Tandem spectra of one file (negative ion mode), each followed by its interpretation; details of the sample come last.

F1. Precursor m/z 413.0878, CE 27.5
msms = {59.0125: 100, 133.0284: 178, 161.0234: 90, 163.0029: 109, 269.0454: (188, "C15H9O5-"), 281.0455: (131, "C16H9O5-"), 283.0610: (128, "C16H11O5-"), 285.0402: (284, "C15H9O6-"), 297.0403: (757, "C16H9O6-"), 309.0405: (101, "C17H9O6-"), 311.0560: (322, "C17H11O6-"), 327.0505: 326, 369.0612: 107, 413.0875: (999, "precursor")}
Result: Composition C21H17O9-; not identified further. Estimated probability 1.00.

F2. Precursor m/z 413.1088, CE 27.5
msms = {105.0180: 28, 119.0491: (999, "C6H5N3-•"), 120.0524: 53, 163.0391: (760, "C7H5N3O2-•"), 164.0425: 41, 251.0560: 24, 325.0930: (69, "C17H14FN4S- (C3H4O3 lost)"), 413.1086: (136, "precursor")}
Result: Ion C20H18FN4O3S-; neutral C20H19FN4O3S, RDBE 13; structure open.

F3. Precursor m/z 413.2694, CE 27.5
msms = {111.0439: 62, 123.0806: 36, 161.0960: 24, 205.0864: 46, 208.0733: 80, 221.0815: (45, "C12H13O4-"), 229.1230: (33, "C15H17O2-"), 231.1386: (71, "C15H19O2-"), 233.0814: 120, 233.1539: 22, 257.1180: 17, 275.1288: (789, "C16H19O4-"), 276.1320: 61, 413.2694: (999, "precursor")}
Result: Likely formula C26H38O4 ([M-H]-, ion C26H37O4-). Estimated probability 0.99.
Ranked candidates for C26H38O4 [M-H]-: CC(C)=CCC1CC2(CC=C(C)C)C(=O)C(C)(C(=O)C(C(=O)C(C)C)=C2O)C1(C)C: 0.07; CC(C)=CCC1CC2(C)C(=O)C(C(=O)C(C)C)=C(O)C(CC=C(C)C)(C2=O)C1(C)C: 0.06; CC(C)=CCCC(C)=CCC1(C)C(=O)C(C(=O)C(C)C)=C(O)C(CC=C(C)C)=C1O (in silico): 0.05; not listed: 0.82

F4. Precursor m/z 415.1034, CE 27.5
msms = {59.0125: 38, 133.0284: 226, 175.0390: 77, 177.0184: 72, 267.0656: 33, 297.0411: 35, 298.0468: 32, 309.0405: (94, "C17H9O6-"), 311.0559: (999, "C17H11O6-"), 312.0596: 107, 325.0712: 54, 353.0662: 53, 397.0931: (92, "C21H17O8- (H2O lost)"), 415.1032: (490, "precursor")}
Result: Composition C21H19O9-; not identified further. Estimated probability 1.00.

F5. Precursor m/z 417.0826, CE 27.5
msms = {59.0125: 99, 133.0284: 299, 284.0328: (135, "C15H8O6-•"), 285.0403: (294, "C15H9O6-"), 297.0404: (511, "C16H9O6-"), 298.0477: 402, 299.0553: 249, 311.0560: (112, "C17H11O6-"), 327.0507: (999, "C17H11O7- (C3H6O3 lost)"), 339.0502: 143, 357.0613: (875, "C18H13O8- (C2H4O2 lost)"), 358.0644: 111, 399.0719: (132, "C20H15O9- (H2O lost)"), 417.0824: (809, "precursor")}
Result: Composition C20H17O10-; not identified further. Estimated probability 1.00.

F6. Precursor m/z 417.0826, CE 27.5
msms = {133.0285: 304, 284.0328: (142, "C15H8O6-•"), 285.0405: (261, "C15H9O6-"), 297.0405: (469, "C16H9O6-"), 298.0477: 371, 299.0554: 236, 311.0562: (114, "C17H11O6-"), 327.0509: (861, "C17H11O7- (C3H6O3 lost)"), 328.0545: 108, 339.0507: (114, "C18H11O7- (C2H6O3 lost)"), 357.0616: (884, "C18H13O8- (C2H4O2 lost)"), 358.0646: 99, 399.0722: (229, "C20H15O9- (H2O lost)"), 417.0826: (999, "precursor")}
Result: Composition C20H17O10-; not identified further. Estimated probability 1.00.

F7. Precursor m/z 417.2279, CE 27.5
msms = {59.0125: 96, 97.0648: 20, 119.0493: 39, 125.0962: 100, 199.0387: 17, 229.1228: 24, 247.1334: 22, 327.2330: (36, "C22H31O2- (C2H2O4 lost)"), 355.2278: (54, "C23H31O3- (CH2O3 lost)"), 363.1967: (81, "C24H27O3- (3 H2O lost)"), 381.2072: (113, "C24H29O4- (2 H2O lost)"), 399.2173: (164, "C24H31O5- (H2O lost)"), 400.2207: 21, 417.2280: (999, "precursor")}
Result: Composition C24H33O6-; not identified further. Estimated probability 0.97.

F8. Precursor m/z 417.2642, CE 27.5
msms = {59.0125: 79, 71.0126: 24, 211.1340: (38, "C12H19O3-"), 213.1487: 20, 253.1822: (26, "C15H25O3-"), 277.2175: (76, "C18H29O2-"), 337.2548: (31, "C24H33O- (CH4O4 lost)"), 355.2634: 77, 356.2662: 24, 371.2559: 19, 373.2747: (28, "C24H37O3- (CO2 lost)"), 381.2438: (54, "C25H33O3- (2 H2O lost)"), 399.2542: (156, "C25H35O4- (H2O lost)"), 417.2644: (999, "precursor")}
Result: Composition C25H37O5-; not identified further. Estimated probability 1.00.

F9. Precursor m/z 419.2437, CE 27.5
msms = {59.0124: 49, 69.9193: 45, 121.0284: 82, 125.0961: 88, 171.1015: 79, 247.1338: (106, "C15H19O3-"), 249.1493: (49, "C15H21O3-"), 275.1287: (63, "C16H19O4-"), 339.2323: 85, 355.2272: 52, 383.2226: (218, "C24H31O4- (2 H2O lost)"), 401.2331: (573, "C24H33O5- (H2O lost)"), 402.2369: 71, 419.2441: (999, "precursor")}
Result: Likely formula C24H36O6 ([M-H]-, ion C24H35O6-). Estimated probability 0.92.
Ranked candidates for C24H36O6 [M-H]-: O=C(O)CCCC=C1CC2CC(O)C(C=CC(O)C3COC4CCCCC4O3)C2C1: 0.07; COCc1cccc(CC(O)CCC2C(O)CC(=O)C2CCCCCCC(=O)O)c1: 0.04; CCc1cc(CC(O)CCC2C(O)CC(=O)C2CCCCCCC(=O)O)ccc1O: 0.04; not listed: 0.85

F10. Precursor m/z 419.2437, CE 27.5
msms = {59.0125: 83, 65.0384: 53, 83.0489: 39, 97.0647: 37, 108.9009: 36, 125.0962: 138, 187.1482: 155, 231.1386: (297, "C15H19O2-"), 249.1496: (135, "C15H21O3-"), 383.2236: (47, "C24H31O4- (2 H2O lost)"), 391.2482: 41, 401.2330: (999, "C24H33O5- (H2O lost)"), 402.2367: 137, 419.2448: (445, "precursor")}
Result: Likely formula C24H36O6 ([M-H]-, ion C24H35O6-). Estimated probability 0.97.
Ranked candidates for C24H36O6 [M-H]-: O=C(O)CCCC=C1CC2CC(O)C(C=CC(O)C3COC4CCCCC4O3)C2C1: 0.07; COCc1cccc(CC(O)CCC2C(O)CC(=O)C2CCCCCCC(=O)O)c1: 0.04; CCc1cc(CC(O)CCC2C(O)CC(=O)C2CCCCCCC(=O)O)ccc1O: 0.04; not listed: 0.85

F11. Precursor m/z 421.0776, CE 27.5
msms = {59.0124: 47, 258.0170: 236, 259.0243: 285, 271.0247: 279, 272.0321: 259, 273.0402: (71, "C14H9O6-"), 285.0400: 85, 301.0352: (999, "C15H9O7-"), 302.0384: 106, 313.0341: 63, 331.0457: (653, "C16H11O8- (C3H6O3 lost)"), 332.0496: 61, 403.0668: (108, "C19H15O10- (H2O lost)"), 421.0772: (565, "precursor")}
Result: Level 2: Mangiferin | C19H18O11 | [M-H]- | O=c1c2cc(O)c(O)cc2oc2cc(O)c(C3OC(CO)C(O)C(O)C3O)c(O)c12 The isomer Isomangiferin (O=c1c2cc(O)c(O)cc2oc2c(C3OC(CO)C(O)C(O)C3O)c(O)cc(O)c12) fits about as well.

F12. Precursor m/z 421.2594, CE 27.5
msms = {59.0124: 35, 97.0645: 42, 123.0804: 31, 125.0961: 156, 209.1177: 41, 211.1334: 97, 215.1437: (42, "C15H19O-"), 233.1543: (695, "C15H21O2-"), 234.1579: 69, 251.1654: (43, "C15H23O3-"), 385.2381: (78, "C24H33O4- (2 H2O lost)"), 403.2487: (999, "C24H35O5- (H2O lost)"), 404.2516: 145, 421.2598: (383, "precursor")}
Result: Likely formula C24H38O6 ([M-H]-, ion C24H37O6-). Estimated probability 0.93.

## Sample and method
Source given for the study: Passiflora edulis
Instrument: Q Exactive
Dataset: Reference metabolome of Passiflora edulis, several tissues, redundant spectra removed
